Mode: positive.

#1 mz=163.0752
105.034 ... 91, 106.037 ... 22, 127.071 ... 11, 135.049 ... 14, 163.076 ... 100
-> Ion formula C10H11O2+; adduct and structure open. Possibly formed in the source. Confidence 0.95. RT 0.9 min.
Assigned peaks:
105.034: C7H5O+ loss of C3H6O
163.076: C10H11O2+ precursor

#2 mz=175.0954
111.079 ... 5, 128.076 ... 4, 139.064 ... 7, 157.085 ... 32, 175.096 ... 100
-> C8H15O4+; most likely C8H14O4 as [M+H]+. No structure assigned. Confidence 0.93. RT 2.6 min.
Assigned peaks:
111.079: C7H11O+ loss of CH2O2 + H2O
157.085: C8H13O3+ loss of H2O
175.096: C8H15O4+ precursor
Candidates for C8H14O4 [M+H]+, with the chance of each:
Suberic acid, O=C(O)CCCCCCC(=O)O 0.14
7-Methoxy-7-oxoheptanoic acid, COC(=O)CCCCCC(=O)O 0.03
not listed 0.83

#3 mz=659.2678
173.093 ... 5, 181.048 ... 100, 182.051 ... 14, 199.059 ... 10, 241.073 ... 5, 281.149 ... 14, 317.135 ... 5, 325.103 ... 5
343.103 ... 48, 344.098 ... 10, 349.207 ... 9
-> Ion formula C34H43O13+; adduct and structure open. Confidence 0.91. RT 3.6 min.
Assigned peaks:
181.048: C9H9O4+
199.059: C9H11O5+
241.073: C11H13O6+
317.135: C25H17+
343.103: C15H19O9+

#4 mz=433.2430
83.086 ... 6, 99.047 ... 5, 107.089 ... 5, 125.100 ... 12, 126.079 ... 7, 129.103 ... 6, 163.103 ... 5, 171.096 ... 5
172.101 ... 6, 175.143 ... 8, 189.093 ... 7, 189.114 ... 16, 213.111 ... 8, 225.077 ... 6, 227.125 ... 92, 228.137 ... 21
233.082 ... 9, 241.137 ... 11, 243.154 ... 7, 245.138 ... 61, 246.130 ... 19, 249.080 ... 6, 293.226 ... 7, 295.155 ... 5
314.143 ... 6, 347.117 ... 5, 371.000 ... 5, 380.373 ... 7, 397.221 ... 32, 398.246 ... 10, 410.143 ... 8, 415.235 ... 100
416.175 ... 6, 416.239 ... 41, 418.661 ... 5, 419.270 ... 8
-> Best ion formula, uncertain: C21H37O9+. RT 4.4 min.
Assigned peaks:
83.086: C6H11+
189.093: C12H13O2+
189.114: C9H17O4+
213.111: C11H17O4+
225.077: C11H13O5+
233.082: C13H13O4+
245.138: C12H21O5+
397.221: C21H33O7+ loss of 2 H2O
415.235: C21H35O8+ loss of H2O

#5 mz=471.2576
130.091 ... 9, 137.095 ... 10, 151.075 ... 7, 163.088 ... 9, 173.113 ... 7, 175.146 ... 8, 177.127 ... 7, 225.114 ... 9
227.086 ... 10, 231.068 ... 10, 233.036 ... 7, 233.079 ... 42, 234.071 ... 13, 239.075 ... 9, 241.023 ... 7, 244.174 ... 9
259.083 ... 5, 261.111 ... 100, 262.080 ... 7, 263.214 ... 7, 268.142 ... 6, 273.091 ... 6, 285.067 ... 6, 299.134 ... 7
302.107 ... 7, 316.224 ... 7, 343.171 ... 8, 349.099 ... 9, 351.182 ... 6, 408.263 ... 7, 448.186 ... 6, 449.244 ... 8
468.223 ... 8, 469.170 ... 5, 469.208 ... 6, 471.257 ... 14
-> No confident match or formula. RT 4.4 min.

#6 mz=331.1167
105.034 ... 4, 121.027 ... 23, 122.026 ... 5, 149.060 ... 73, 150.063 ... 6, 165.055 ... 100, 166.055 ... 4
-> C18H19O6+; most likely C18H18O6 as [M+H]+. No structure assigned. Confidence 0.95. RT 4.6 min.
Assigned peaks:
105.034: C7H5O+
121.027: C7H5O2+
149.060: C9H9O2+
165.055: C9H9O3+
Candidates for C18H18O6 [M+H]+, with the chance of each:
O=C(OCCOCCOC(=O)c1ccc(O)cc1)c1ccccc1 (in silico) 0.15
O=C(OCCOCCOC(=O)c1ccccc1O)c1ccccc1 (in silico) 0.03
not listed 0.82

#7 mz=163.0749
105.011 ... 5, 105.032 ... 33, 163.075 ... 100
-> Ion formula C10H11O2+; adduct and structure open. Possibly formed in the source. Confidence 0.99. RT 4.7 min.
Assigned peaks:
105.032: C7H5O+ loss of C3H6O
163.075: C10H11O2+ precursor

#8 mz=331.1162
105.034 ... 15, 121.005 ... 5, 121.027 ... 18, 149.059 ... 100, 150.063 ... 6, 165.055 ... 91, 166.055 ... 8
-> C18H19O6+; most likely C18H18O6 as [M+H]+. No structure assigned. Likely class: Benzene and substituted derivatives. Confidence 0.95. RT 5.6 min.
Assigned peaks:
105.034: C7H5O+
121.027: C7H5O2+
149.059: C9H9O2+
165.055: C9H9O3+
Candidates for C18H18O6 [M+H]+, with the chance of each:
O=C(OCCOCCOC(=O)c1ccc(O)cc1)c1ccccc1 (in silico) 0.15
O=C(OCCOCCOC(=O)c1ccccc1O)c1ccccc1 (in silico) 0.03
not listed 0.82

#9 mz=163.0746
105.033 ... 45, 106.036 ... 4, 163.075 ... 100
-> Ion formula C10H11O2+; adduct and structure open. Possibly formed in the source. Confidence 1.00. RT 6.0 min.
Assigned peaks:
105.033: C7H5O+ loss of C3H6O
163.075: C10H11O2+ precursor

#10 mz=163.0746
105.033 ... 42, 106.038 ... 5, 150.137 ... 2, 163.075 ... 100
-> Ion formula C10H11O2+; adduct and structure open. Possibly formed in the source. Confidence 0.95. RT 6.0 min.
Assigned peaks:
105.033: C7H5O+ loss of C3H6O
163.075: C10H11O2+ precursor

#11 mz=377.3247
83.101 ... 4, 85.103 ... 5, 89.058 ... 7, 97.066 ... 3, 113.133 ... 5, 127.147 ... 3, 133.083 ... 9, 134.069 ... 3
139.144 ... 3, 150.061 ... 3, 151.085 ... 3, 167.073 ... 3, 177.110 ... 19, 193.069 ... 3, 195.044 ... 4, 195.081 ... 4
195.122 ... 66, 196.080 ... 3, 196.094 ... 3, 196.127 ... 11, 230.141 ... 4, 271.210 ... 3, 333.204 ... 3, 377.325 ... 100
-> C21H45O5+; most likely C21H44O5 as [M+H]+. No structure assigned. Likely class: Organooxygen compounds. Confidence 0.90. RT 6.6 min.
Assigned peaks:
97.066: C6H9O+
113.133: C8H17+
127.147: C9H19+
195.122: C8H19O5+
377.325: C21H45O5+ precursor
Candidates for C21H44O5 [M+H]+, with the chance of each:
2-[2-[2-(2-tridecoxyethoxy)ethoxy]ethoxy]ethanol, CCCCCCCCCCCCCOCCOCCOCCOCCO 0.38
1-[2-[2-[2-(2-hexoxyethoxy)ethoxy]ethoxy]ethoxy]heptane, CCCCCCCOCCOCCOCCOCCOCCCCCC 0.07
1-[2-[2-[2-(2-pentoxyethoxy)ethoxy]ethoxy]ethoxy]octane, CCCCCCCCOCCOCCOCCOCCOCCCCC 0.06
2-[2-[2-(2-tridecan-5-yloxyethoxy)ethoxy]ethoxy]ethanol, CCCCCCCCC(CCCC)OCCOCCOCCOCCO 0.04
2-[2-[2-(2-tridecan-6-yloxyethoxy)ethoxy]ethoxy]ethanol, CCCCCCCC(CCCCC)OCCOCCOCCOCCO 0.03
not listed 0.42

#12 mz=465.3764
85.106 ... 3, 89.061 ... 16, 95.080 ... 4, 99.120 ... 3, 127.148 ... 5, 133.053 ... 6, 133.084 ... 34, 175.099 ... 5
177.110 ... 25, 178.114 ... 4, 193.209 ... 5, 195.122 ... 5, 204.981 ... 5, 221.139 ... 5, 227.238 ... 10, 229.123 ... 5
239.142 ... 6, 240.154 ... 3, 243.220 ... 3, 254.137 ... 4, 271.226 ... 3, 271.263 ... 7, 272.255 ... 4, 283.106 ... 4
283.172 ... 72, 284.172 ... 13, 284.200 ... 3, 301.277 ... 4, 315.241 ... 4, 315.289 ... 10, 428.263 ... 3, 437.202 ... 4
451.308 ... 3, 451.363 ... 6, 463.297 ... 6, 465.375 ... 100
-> C25H53O7+; most likely C25H52O7 as [M+H]+. No structure assigned. Likely class: Organooxygen compounds. Confidence 0.93. RT 6.6 min.
Assigned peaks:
127.148: C9H19+
195.122: C8H19O5+
227.238: C15H31O+
271.263: C17H35O2+
283.172: C12H27O7+
315.289: C19H39O3+
451.363: C24H51O7+ loss of CH2
465.375: C25H53O7+ precursor
Candidates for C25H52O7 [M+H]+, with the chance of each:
CCCCCCCCCCCCCOCCOCCOCCOCCOCCOCCO 0.21
CC(C)CCCCCCCCCCOCCOCCOCCOCCOCCOCCO 0.12
not listed 0.67

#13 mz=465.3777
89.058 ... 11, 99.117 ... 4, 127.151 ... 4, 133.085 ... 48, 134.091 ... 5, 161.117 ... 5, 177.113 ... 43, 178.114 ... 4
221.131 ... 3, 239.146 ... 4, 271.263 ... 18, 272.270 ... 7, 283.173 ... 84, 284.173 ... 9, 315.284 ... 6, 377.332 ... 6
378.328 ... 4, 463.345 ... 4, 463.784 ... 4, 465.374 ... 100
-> C25H53O7+; most likely C25H52O7 as [M+H]+. No structure assigned. Likely class: Organooxygen compounds. Confidence 0.94. RT 6.7 min.
Assigned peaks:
99.117: C7H15+
161.117: C8H17O3+
271.263: C17H35O2+
283.173: C12H27O7+
465.374: C25H53O7+ precursor
Candidates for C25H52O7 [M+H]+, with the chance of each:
CCCCCCCCCCCCCOCCOCCOCCOCCOCCOCCO 0.21
CC(C)CCCCCCCCCCOCCOCCOCCOCCOCCOCCO 0.12
not listed 0.67

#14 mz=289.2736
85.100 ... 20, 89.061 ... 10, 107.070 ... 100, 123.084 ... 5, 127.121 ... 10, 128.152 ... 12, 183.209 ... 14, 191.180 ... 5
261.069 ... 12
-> C17H37O3+; most likely C17H36O3 as [M+H]+. No structure assigned. Confidence 0.92. RT 6.9 min.
Assigned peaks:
85.100: C6H13+
107.070: C4H11O3+
183.209: C13H27+
191.180: C14H23+ loss of C3H14O3
Candidates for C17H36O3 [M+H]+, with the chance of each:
2-(2-tridecoxyethoxy)ethanol, CCCCCCCCCCCCCOCCOCCO 0.11
not listed 0.89

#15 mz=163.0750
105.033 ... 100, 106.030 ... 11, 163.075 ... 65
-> Ion formula C10H11O2+; adduct and structure open. Confidence 1.00. RT 7.0 min.
Assigned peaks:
105.033: C7H5O+ loss of C3H6O
163.075: C10H11O2+ precursor
Candidates, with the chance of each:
Allyl benzoate, C=CCOC(=O)c1ccccc1 as [M+H]+ 0.38
Benzoylacetone, CC(=O)CC(=O)c1ccccc1 as [M+H]+ 0.11
3-hydroxypropyl benzoate, O=C(OCCCO)c1ccccc1 as [M+H-H2O]+ 0.06
not listed 0.45

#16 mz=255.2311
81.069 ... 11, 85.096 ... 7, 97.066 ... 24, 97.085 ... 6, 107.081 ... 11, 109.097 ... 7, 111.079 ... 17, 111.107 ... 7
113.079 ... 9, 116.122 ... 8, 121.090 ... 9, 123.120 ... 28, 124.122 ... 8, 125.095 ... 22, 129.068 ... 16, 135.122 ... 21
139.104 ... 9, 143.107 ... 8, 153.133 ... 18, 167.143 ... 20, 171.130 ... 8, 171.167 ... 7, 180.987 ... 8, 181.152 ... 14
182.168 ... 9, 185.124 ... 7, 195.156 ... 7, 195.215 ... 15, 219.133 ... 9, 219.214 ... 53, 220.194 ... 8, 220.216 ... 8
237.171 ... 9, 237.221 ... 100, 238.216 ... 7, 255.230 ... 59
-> Ion formula C16H31O2+; adduct and structure open. Confidence 0.97. RT 7.1 min.
Assigned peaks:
81.069: C6H9+
97.066: C6H9O+
111.079: C7H11O+
125.095: C8H13O+
143.107: C8H15O2+
167.143: C11H19O+ loss of C5H12O
237.221: C16H29O+ loss of H2O
255.230: C16H31O2+ precursor

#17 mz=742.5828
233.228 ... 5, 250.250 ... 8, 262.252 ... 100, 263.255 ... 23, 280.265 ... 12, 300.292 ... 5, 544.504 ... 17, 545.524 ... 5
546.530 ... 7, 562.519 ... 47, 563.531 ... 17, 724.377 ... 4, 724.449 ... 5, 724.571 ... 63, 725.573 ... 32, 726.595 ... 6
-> C42H80NO9+; most likely C42H79NO9 as [M+H]+. No structure assigned. Likely class: Sphingolipids. Confidence 0.97. RT 9.0 min.
Assigned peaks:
233.228: C17H29+
262.252: C18H32N+
280.265: C18H34NO+
300.292: C18H38NO2+
544.504: C36H66NO2+
545.524: C37H69O2+
546.530: C36H68NO2+
562.519: C36H68NO3+
724.571: C42H78NO8+ loss of H2O

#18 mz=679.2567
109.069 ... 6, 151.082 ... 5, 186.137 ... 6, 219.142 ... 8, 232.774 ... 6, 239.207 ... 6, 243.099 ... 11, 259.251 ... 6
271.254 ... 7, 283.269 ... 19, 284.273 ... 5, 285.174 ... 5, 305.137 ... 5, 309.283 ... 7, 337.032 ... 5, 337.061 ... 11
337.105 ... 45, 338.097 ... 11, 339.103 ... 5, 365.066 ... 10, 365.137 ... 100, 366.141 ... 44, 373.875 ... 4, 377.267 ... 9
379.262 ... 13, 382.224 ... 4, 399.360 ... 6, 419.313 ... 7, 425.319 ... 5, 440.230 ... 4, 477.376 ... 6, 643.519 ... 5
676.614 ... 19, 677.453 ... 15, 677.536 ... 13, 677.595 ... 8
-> Not annotated. RT 9.6 min.

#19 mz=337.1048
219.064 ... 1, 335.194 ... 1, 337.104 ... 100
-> Ion formula C18H18NaO5+; adduct and structure open. Another ion of the same compound would help confirm this. Confidence 0.94. RT 9.7 min.

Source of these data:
Source: Homo sapiens
MS platform: maXis
Material: skin swab
Treatment: decomposition of donor body outdoors
Clinical group: deceased
Method: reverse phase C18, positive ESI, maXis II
Extract: 80% methanol
Title: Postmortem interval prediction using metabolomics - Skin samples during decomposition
